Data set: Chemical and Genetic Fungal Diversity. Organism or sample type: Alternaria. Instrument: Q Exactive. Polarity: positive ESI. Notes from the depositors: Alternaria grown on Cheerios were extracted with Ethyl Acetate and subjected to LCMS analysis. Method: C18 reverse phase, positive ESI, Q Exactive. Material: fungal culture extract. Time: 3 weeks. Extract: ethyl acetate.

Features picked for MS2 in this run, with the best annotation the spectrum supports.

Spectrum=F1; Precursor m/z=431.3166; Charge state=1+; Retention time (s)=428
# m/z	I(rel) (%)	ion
85.065	6	C5H9O+
113.060	7	C6H9O2+
161.132	25	C12H17+
170.117	4
214.107	15
253.195	7	C19H25+
271.206	100	C19H27O+
272.209	12
355.263	8	C24H35O2+
412.284	8
413.304	26	C27H41O3+
414.308	5
431.315	10	C27H43O4+ precursor
Likely formula C27H42O4 ([M+H]+, ion C27H43O4+).

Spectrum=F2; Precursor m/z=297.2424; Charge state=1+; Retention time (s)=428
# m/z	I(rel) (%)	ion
67.054	53	C5H7+
69.070	56	C5H9+
71.086	52	C5H11+
81.070	99	C6H9+
83.086	61	C6H11+
93.070	42	C7H9+
95.086	83	C7H11+
97.101	43	C7H13+
99.080	53	C6H11O+
107.086	55	C8H11+
109.101	56	C8H13+
121.101	76	C9H13+
125.096	31	C8H13O+
135.117	66	C10H15+
147.117	32	C11H15+
233.226	70	C17H29+
261.221	52	C18H29O+
279.232	100	C18H31O2+
Composition C18H33O3+; not identified further.

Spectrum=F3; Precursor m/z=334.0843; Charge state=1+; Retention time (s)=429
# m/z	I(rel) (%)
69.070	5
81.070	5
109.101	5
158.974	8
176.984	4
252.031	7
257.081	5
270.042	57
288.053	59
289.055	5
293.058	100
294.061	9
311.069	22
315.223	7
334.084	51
Unknown.

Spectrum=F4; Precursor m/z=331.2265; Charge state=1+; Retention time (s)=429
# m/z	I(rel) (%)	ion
81.070	21	C6H9+
95.049	45	C6H7O+
95.085	27	C7H11+
107.086	26	C8H11+
109.101	76	C8H13+
121.101	29	C9H13+
123.044	47	C7H7O2+
135.117	40	C10H15+
141.055	54	C7H9O3+
149.132	15	C11H17+
163.148	14	C12H19+
189.164	36	C14H21+
191.179	61	C14H23+
221.116	18	C13H17O3+
231.138	15	C15H19O2+
295.205	51	C21H27O+
313.216	94	C21H29O2+
331.226	100	C21H31O3+ precursor
Composition C21H31O3+; not identified further.

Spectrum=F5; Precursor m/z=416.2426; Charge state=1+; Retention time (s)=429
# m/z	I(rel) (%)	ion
58.065	39	C3H8N+
81.070	30	C6H9+
84.044	28	C4H6NO+
102.055	35	C4H8NO2+
119.086	27	C9H11+
152.034	33	C7H6NO3+
157.101	30	C12H13+
159.117	100	C12H15+
173.132	42	C13H17+
188.055	67	C7H10NO5+
199.148	47	C15H19+
200.092	40	C9H14NO4+
217.159	38	C15H21O+
229.195	34	C17H25+
271.205	30	C19H27O+
370.236	29	C23H32NO3+
398.230	48
416.240	45	C24H34NO5+ precursor
Likely formula C24H33NO5 ([M+H]+, ion C24H34NO5+).

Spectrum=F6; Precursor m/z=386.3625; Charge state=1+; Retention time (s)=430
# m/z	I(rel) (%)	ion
60.045	100	C2H6NO+
71.086	5	C5H11+
74.060	13	C3H8NO+
95.085	5	C7H11+
130.123	41	C7H16NO+
187.148	5	C14H19+
252.269	4	C17H34N+
264.268	4
270.279	7	C17H36NO+
282.279	43	C18H36NO+
283.283	5
300.289	56	C18H38NO2+
301.293	7
386.362	57	C23H48NO3+ precursor
Composition C23H48NO3+; not identified further.

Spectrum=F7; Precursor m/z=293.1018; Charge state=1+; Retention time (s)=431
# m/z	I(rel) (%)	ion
201.091	7	C13H13O2+
211.075	4	C14H11O2+
213.091	6	C14H13O2+
229.086	22	C14H13O3+
231.101	5	C14H15O3+
239.070	7	C15H11O3+
257.081	100	C15H13O4+
258.084	8
275.091	33	C15H15O5+
Level 2: Altenuene | C15H16O6 | [M+H]+ | COc1cc(O)c2c(c1)C1=CC(O)C(O)CC1(C)OC2=O. Belongs to Benzopyrans.

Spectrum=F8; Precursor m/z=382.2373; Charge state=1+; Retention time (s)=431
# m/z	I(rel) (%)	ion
81.070	10	C6H9+
98.024	8	C4H4NO2+
145.101	5	C11H13+
199.148	9	C15H19+
211.148	6	C16H19+
239.179	15	C18H23+
258.148	6	C16H20NO2+
270.149	9	C17H20NO2+
279.174	6	C20H23O+
281.190	7	C20H25O+
288.159	6	C17H22NO3+
296.164	9	C19H22NO2+
302.175	11	C18H24NO3+
307.169	5	C21H23O2+
314.175	19	C19H24NO3+
338.211	16	C22H28NO2+
340.190	9	C21H26NO3+
382.237	100	C24H32NO3+ precursor
Composition C24H32NO3+; not identified further.

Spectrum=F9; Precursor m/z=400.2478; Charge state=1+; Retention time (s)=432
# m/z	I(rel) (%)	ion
79.054	11	C6H7+
81.070	14	C6H9+
84.044	17	C4H6NO+
93.070	10	C7H9+
95.085	10	C7H11+
105.070	24	C8H9+
107.085	22	C8H11+
119.085	9	C9H11+
145.101	33	C11H13+
152.034	11	C7H6NO3+
159.117	14	C12H15+
178.086	17	C10H12NO2+
188.055	12
196.097	35	C10H14NO3+
201.164	100	C15H21+
202.167	10
382.237	15	C24H32NO3+
400.248	35	C24H34NO4+ precursor
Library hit: Altersetin; C24H33NO4; [M+H]+; CC=CC=CC1C=CC2CC(C)CCC2C1(C)C(O)=C1C(=O)C(C(C)O)N=C1O. The spectrum does not separate it from CC=CC=CC1C=CC2CC(C)CCC2C1(C)C(=O)c1c(O)[nH]c(C(C)O)c1O. (Pyrrolines)

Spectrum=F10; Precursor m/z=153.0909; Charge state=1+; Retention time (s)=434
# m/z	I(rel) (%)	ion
55.018	10	C3H3O+
88.004	11
89.002	15
93.070	15	C7H9+
97.028	12	C5H5O2+
98.007	7
100.014	6
107.085	18	C8H11+
110.060	15
111.020	22
111.044	13	C6H7O2+
111.080	40	C7H11O+
112.018	37
112.039	9
115.039	16
125.096	27	C8H13O+
135.080	40	C9H11O+
153.091	100	C9H13O2+ precursor
Composition C9H13O2+; not identified further.

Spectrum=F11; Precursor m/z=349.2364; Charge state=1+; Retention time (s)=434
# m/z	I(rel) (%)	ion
69.070	20	C5H9+
81.070	44	C6H9+
85.065	16	C5H9O+
95.049	22	C6H7O+
95.085	36	C7H11+
107.085	19	C8H11+
109.101	50	C8H13+
121.101	24	C9H13+
123.044	35	C7H7O2+
123.117	16	C9H15+
141.055	33	C7H9O3+
203.107	17	C13H15O2+
209.190	21	C14H25O+
221.117	38	C13H17O3+
295.206	16	C21H27O+
313.215	36	C21H29O2+
331.226	51	C21H31O3+
349.237	100	C21H33O4+ precursor
Composition C21H33O4+; not identified further.

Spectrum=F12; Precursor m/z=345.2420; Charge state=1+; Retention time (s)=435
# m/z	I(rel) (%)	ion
60.045	29
81.070	33	C6H9+
95.049	100	C6H7O+
95.085	36	C7H11+
107.085	25	C8H11+
109.101	89	C8H13+
121.101	31	C9H13+
123.044	92	C7H7O2+
125.060	25	C7H9O2+
135.117	34	C10H15+
155.070	67	C8H11O3+
189.164	36	C14H21+
191.179	43	C14H23+
295.205	40	C21H27O+
313.216	25	C21H29O2+
326.305	52
327.231	28	C22H31O2+
345.242	46	C22H33O3+ precursor
Composition C22H33O3+; not identified further. Likely class: Prenol lipids.

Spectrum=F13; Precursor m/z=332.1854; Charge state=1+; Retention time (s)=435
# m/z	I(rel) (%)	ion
81.070	12	C6H9+
84.044	21	C4H6NO+
102.055	19	C4H8NO2+
107.085	16	C8H11+
126.018	8	C5H4NO3+
133.101	12	C10H13+
144.065	16	C6H10NO3+
147.117	16	C11H15+
152.034	58	C7H6NO3+
161.132	13	C12H17+
163.148	98	C12H19+
170.045	18	C7H8NO4+
188.055	87
189.127	14	C13H17O+
288.159	9	C17H22NO3+
304.190	55	C18H26NO3+
314.175	18	C19H24NO3+
332.185	100	C19H26NO4+ precursor
Composition C19H26NO4+; not identified further.

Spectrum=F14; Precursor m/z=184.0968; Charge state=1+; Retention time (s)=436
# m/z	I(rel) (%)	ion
72.081	2	C4H10N+
81.070	3	C6H9+
97.065	3	C6H9O+
111.080	2	C7H11O+
121.065	3	C8H9O+
121.101	3
124.076	2	C7H10NO+
125.060	28	C7H9O2+
139.075	39	C8H11O2+
140.079	2
141.054	3	C7H9O3+
142.050	4	C6H8NO3+
142.086	4	C7H12NO2+
157.086	5	C8H13O3+
166.086	11	C9H12NO2+
167.070	23	C9H11O3+
167.107	2
184.097	100	C9H14NO3+ precursor
Likely formula C9H13NO3 ([M+H]+, ion C9H14NO3+).
Ranked candidates for C9H13NO3 [M+H]+: 3-Aipta, CC(=O)C1=C(O)C(C(C)C)NC1=O 0.15 | not listed 0.85

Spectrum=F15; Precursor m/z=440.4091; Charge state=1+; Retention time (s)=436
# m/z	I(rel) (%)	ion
57.070	3	C4H9+
62.060	15	C2H8NO+
81.070	3	C6H9+
84.081	3	C5H10N+
85.065	6	C5H9O+
102.091	15	C5H12NO+
123.117	4	C9H15+
201.164	6	C15H21+
283.263	40	C18H35O2+
284.266	4
300.289	11	C18H38NO2+
340.320	69	C21H42NO2+
341.324	9
400.247	3
440.409	100	C27H54NO3+ precursor
Likely formula C27H53NO3 ([M+H]+, ion C27H54NO3+). Likely class: Fatty Acyls.
Ranked candidates for C27H53NO3 [M+H]+: CCCCCCCCCCCCCCCC(=O)OCCN1C(C)(C)CC(O)CC1(C)C (in silico) 0.20 | not listed 0.80

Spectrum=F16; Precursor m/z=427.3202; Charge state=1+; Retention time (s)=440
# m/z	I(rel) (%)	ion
57.070	20	C4H9+
69.070	100	C5H9+
81.070	20	C6H9+
83.085	37	C6H11+
93.070	10	C7H9+
95.085	15	C7H11+
105.070	14	C8H9+
107.086	14	C8H11+
109.101	9	C8H13+
119.085	12	C9H11+
121.101	9	C9H13+
125.132	14
145.101	9	C11H13+
147.080	12	C10H11O+
165.091	11
285.185	11
409.312	17
427.322	61	C28H43O3+ precursor
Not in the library, but it fragments like Ergosterol peroxide (CC(C)C(C)C=CC(C)C1CCC2C1(C)CCC1C23C=CC2(CC(O)CCC12C)OO3) offset by -2.0157 = -H2. Formula C28H42O3, [M+H]+. The scaffold is a hypothesis.

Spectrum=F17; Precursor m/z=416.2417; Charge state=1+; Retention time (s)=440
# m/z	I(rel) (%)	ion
58.065	45	C3H8N+
102.055	35	C4H8NO2+
119.085	35	C9H11+
120.065	40	C4H10NO3+
152.034	37	C7H6NO3+
159.117	100	C12H15+
173.132	45	C13H17+
188.055	73	C7H10NO5+
199.148	46	C15H19+
200.092	63	C9H14NO4+
217.159	36	C15H21O+
227.179	31	C17H23+
229.195	37	C17H25+
271.206	39	C19H27O+
370.237	38	C23H32NO3+
398.230	53
398.270	41
416.241	55	C24H34NO5+ precursor
Likely formula C24H33NO5 ([M+H]+, ion C24H34NO5+).

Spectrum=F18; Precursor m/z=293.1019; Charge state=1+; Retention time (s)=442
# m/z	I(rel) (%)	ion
81.070	4
84.044	5
95.085	4
182.081	8
188.055	4
201.091	7	C13H13O2+
211.075	4	C14H11O2+
213.091	5	C14H13O2+
229.086	23	C14H13O3+
231.101	5	C14H15O3+
239.070	7	C15H11O3+
257.081	100	C15H13O4+
258.084	9
275.091	36	C15H15O5+
293.102	5	C15H17O6+ precursor
[M+H]+ of C15H16O6. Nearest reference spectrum Altenuene, COc1cc(O)c2c(c1)C1=CC(O)C(O)CC1(C)OC2=O; the fit is partial, so an isomer is as likely. (Organoheterocyclic compounds > Benzopyrans)

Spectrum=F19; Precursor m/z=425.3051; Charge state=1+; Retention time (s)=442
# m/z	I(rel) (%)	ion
57.070	23	C4H9+
69.070	100	C5H9+
71.049	50	C4H7O+
81.070	24	C6H9+
83.085	41	C6H11+
95.086	24	C7H11+
107.086	21	C8H11+
123.117	17	C9H15+
149.132	26	C11H17+
189.091	17	C12H13O2+
199.112	19	C14H15O+
227.143	18	C16H19O+
265.159	17	C19H21O+
281.153	16	C19H21O2+
283.169	21	C19H23O2+
389.284	24	C28H37O+
407.295	44	C28H39O2+
425.306	92	C28H41O3+ precursor
Composition C28H41O3+; not identified further. Likely class: Steroids and steroid derivatives.

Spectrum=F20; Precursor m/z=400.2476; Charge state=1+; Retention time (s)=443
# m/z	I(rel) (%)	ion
79.054	9	C6H7+
81.070	12	C6H9+
84.044	15	C4H6NO+
93.070	9	C7H9+
95.086	8	C7H11+
105.070	22	C8H9+
107.085	19	C8H11+
119.085	9	C9H11+
145.101	31	C11H13+
152.034	11	C7H6NO3+
159.117	14	C12H15+
178.086	16	C10H12NO2+
188.055	13
196.097	39	C10H14NO3+
201.164	100	C15H21+
229.195	8
382.237	21	C24H32NO3+
400.248	37	C24H34NO4+ precursor
Level 3: C24H33NO4 | [M+H]+ | Altersetin or isomer | CC=CC=CC1C=CC2CC(C)CCC2C1(C)C(O)=C1C(=O)C(C(C)O)N=C1O Could also be CC=CC=CC1C=CC2CC(C)CCC2C1(C)C(=O)c1c(O)[nH]c(C(C)O)c1O.

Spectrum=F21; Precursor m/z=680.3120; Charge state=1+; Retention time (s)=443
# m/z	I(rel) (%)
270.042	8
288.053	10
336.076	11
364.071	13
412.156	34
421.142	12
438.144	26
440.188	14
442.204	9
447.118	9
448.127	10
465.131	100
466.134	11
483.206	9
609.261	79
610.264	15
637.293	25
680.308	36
Unknown.

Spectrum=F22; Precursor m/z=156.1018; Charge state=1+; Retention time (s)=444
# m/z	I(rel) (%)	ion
58.065	37	C3H8N+
69.070	17	C5H9+
83.013	9	C4H3O2+
83.085	22	C6H11+
86.096	23	C5H12N+
97.028	17	C5H5O2+
97.065	14	C6H9O+
100.039	12	C4H6NO2+
109.028	10
111.080	16	C7H11O+
114.091	17	C6H12NO+
127.039	19
128.042	11
128.107	67	C7H14NO+
137.023	24
138.027	25
139.075	13	C8H11O2+
156.102	100	C8H14NO2+ precursor
Composition C8H14NO2+; not identified further.

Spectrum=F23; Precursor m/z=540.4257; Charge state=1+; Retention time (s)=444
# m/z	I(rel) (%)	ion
62.060	4	C2H8NO+
81.070	13	C6H9+
84.081	6	C5H10N+
102.091	28	C5H12NO+
123.117	40	C9H15+
283.263	45	C18H35O2+
340.321	100	C21H42NO2+
341.324	10
366.336	4	C23H44NO2+
540.426	55	C31H58NO6+ precursor
Composition C31H58NO6+; not identified further. Likely class: Fatty Acyls.

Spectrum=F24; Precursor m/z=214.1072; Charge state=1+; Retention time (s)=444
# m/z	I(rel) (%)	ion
57.070	10	C4H9+
85.065	6	C5H9O+
86.096	7	C5H12N+
172.097	100	C8H14NO3+
173.100	5
196.097	5	C10H14NO3+
214.107	30	C10H16NO4+ precursor
Composition C10H16NO4+; not identified further.

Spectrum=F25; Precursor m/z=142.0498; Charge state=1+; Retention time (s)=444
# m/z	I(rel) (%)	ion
55.018	4	C3H3O+
72.044	3	C3H6NO+
74.060	2
81.070	1
83.013	1	C4H3O2+
84.081	2
96.044	3	C5H6NO+
97.028	10	C5H5O2+
97.065	3
100.039	17	C4H6NO2+
112.087	1
114.091	1
115.039	14	C5H7O3+
118.967	1
124.039	5	C6H6NO2+
125.023	14	C6H5O3+
128.062	1
142.050	100	C6H8NO3+ precursor
Likely formula C6H7NO3 ([M+H]+, ion C6H8NO3+).
Ranked candidates for C6H7NO3 [M+H]+: azepane-2,4,5-trione, O=C1CC(=O)C(=O)CCN1 0.06 | 4-acetyl-3-hydroxy-1,2-dihydropyrrol-5-one, CC(=O)C1=C(O)CNC1=O 0.04 | 4-hydroxy-6-oxo-2,3-dihydro-1H-pyridine-5-carbaldehyde, O=CC1=C(O)CCNC1=O 0.03 | 3-acetyl-4-hydroxy-1,2-dihydropyrrol-5-one, CC(=O)C1=C(O)C(=O)NC1 0.03 | not listed 0.84

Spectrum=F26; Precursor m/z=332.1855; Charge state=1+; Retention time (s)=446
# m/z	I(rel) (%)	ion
81.070	10	C6H9+
84.044	17	C4H6NO+
102.055	19	C4H8NO2+
107.085	12	C8H11+
126.019	7	C5H4NO3+
133.101	12	C10H13+
144.065	15	C6H10NO3+
147.117	14	C11H15+
152.034	49	C7H6NO3+
161.132	12	C12H17+
163.148	89	C12H19+
170.045	19	C7H8NO4+
188.055	80
189.127	13	C13H17O+
288.159	10	C17H22NO3+
304.190	52	C18H26NO3+
314.175	18	C19H24NO3+
332.185	100	C19H26NO4+ precursor
Composition C19H26NO4+; not identified further.

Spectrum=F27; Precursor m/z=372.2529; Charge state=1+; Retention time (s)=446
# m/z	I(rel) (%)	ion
84.044	21	C4H6NO+
121.028	12	C7H5O2+
138.055	10	C7H8NO2+
149.132	10	C11H17+
150.091	9	C9H12NO+
152.071	17	C8H10NO2+
156.065	15	C7H10NO3+
161.132	14	C12H17+
175.148	9	C13H19+
177.164	10	C13H21+
178.086	40	C10H12NO2+
196.097	100	C10H14NO3+
200.128	8	C10H18NO3+
203.179	8	C15H23+
210.112	11	C11H16NO3+
217.195	16	C16H25+
229.195	27	C17H25+
372.253	89	C23H34NO3+ precursor
Likely formula C23H33NO3 ([M+H]+, ion C23H34NO3+).

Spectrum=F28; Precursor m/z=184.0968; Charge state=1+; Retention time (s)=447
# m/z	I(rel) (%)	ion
81.070	3	C6H9+
93.070	2	C7H9+
97.065	3	C6H9O+
111.080	2	C7H11O+
121.065	3	C8H9O+
121.101	3
124.076	2	C7H10NO+
125.060	27	C7H9O2+
139.075	38	C8H11O2+
140.079	2
141.055	2	C7H9O3+
142.050	4	C6H8NO3+
142.086	3	C7H12NO2+
157.086	5	C8H13O3+
166.086	10	C9H12NO2+
167.070	22	C9H11O3+
167.107	2
184.097	100	C9H14NO3+ precursor
Likely formula C9H13NO3 ([M+H]+, ion C9H14NO3+).
Ranked candidates for C9H13NO3 [M+H]+: 3-Aipta, CC(=O)C1=C(O)C(C(C)C)NC1=O 0.15 | not listed 0.85

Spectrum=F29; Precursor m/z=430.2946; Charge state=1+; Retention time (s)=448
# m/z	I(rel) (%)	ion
161.132	11	C12H17+
163.148	7	C12H19+
170.117	31	C9H16NO2+
182.118	26	C10H16NO2+
196.097	7	C10H14NO3+
196.133	6	C11H18NO2+
213.164	6	C16H21+
214.107	100	C10H16NO4+
215.111	6
225.164	6	C17H21+
316.227	7	C20H30NO2+
340.227	11	C22H30NO2+
358.238	11	C22H32NO3+
388.285	6	C24H38NO3+
394.274	17	C26H36NO2+
412.284	81	C26H38NO3+
413.288	16
430.295	12	C26H40NO4+ precursor
Level 2: C26H39NO4 | [M+H]+ | CCC(C)c1c(O)c(C(=O)C2C3C(C)CC(C)CC3C=CC2C2(C)OC2C)c(O)n1C
